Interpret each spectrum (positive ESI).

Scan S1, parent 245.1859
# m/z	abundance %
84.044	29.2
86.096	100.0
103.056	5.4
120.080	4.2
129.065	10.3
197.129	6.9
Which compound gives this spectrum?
Likely formula C12H24N2O3 ([M+H]+, ion C12H25N2O3+). Estimated probability 0.95. It comes off at 146 s.
Annotated peaks: 197.129 = C10H17N2O2+ (loss of C2H8O); 129.065 = C5H9N2O2+ (loss of C7H16O); 120.080 = C8H10N+ (loss of C4H15NO3); 86.096 = C5H12N+ (loss of C7H13NO3); 84.044 = C4H6NO+ (loss of C8H19NO2)

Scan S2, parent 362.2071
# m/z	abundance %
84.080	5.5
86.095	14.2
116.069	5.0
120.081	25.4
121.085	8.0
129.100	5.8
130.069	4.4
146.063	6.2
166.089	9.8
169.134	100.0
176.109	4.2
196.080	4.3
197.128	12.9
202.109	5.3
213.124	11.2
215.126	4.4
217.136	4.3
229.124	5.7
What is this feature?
Likely formula C19H27N3O4 ([M+H]+, ion C19H28N3O4+). Estimated probability 0.91. It comes off at 153 s.
Annotated peaks: 213.124 = C10H17N2O3+ (loss of C9H11NO); 197.128 = C10H17N2O2+ (loss of C9H11NO2); 169.134 = C9H17N2O+ (loss of C10H11NO3); 120.081 = C8H10N+; 84.080 = C5H10N+
Ranked candidates: Leu-Thr-Phe, CC(C)CC(N)C(=O)NC(C(=O)NC(Cc1ccccc1)C(=O)O)C(C)O as [M+H-H2O]+ (6%); Pro-Val-Phe, CC(C)C(NC(=O)C1CCCN1)C(=O)NC(Cc1ccccc1)C(=O)O as [M+H]+ (4%); none of these (90%)

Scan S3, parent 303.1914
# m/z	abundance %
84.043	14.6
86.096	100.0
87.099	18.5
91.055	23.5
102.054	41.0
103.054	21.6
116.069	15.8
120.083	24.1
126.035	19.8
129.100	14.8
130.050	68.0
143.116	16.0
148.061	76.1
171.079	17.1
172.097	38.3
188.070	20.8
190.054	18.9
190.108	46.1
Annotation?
The ion is C14H27N2O5+. Estimated probability 0.96. It comes off at 156 s.
Annotated peaks: 190.108 = C8H16NO4+ (loss of C6H11NO); 172.097 = C8H14NO3+ (loss of C6H13NO2); 148.061 = C5H10NO4+ (loss of C9H17NO); 130.050 = C5H8NO3+ (loss of C9H19NO2); 103.054 = C8H7+; 91.055 = C7H7+; 86.096 = C5H12N+

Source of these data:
Species: Lactobacillus gasseri
Acquired on: maXis
Medium: fecal culture medium with bile salts
Strain: Lactobacillus gasseri EX336960VC16
Method: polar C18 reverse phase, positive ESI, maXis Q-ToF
Material: bacterial culture
Time: 72 h anaerobic incubation
Extract: methanol
Dataset: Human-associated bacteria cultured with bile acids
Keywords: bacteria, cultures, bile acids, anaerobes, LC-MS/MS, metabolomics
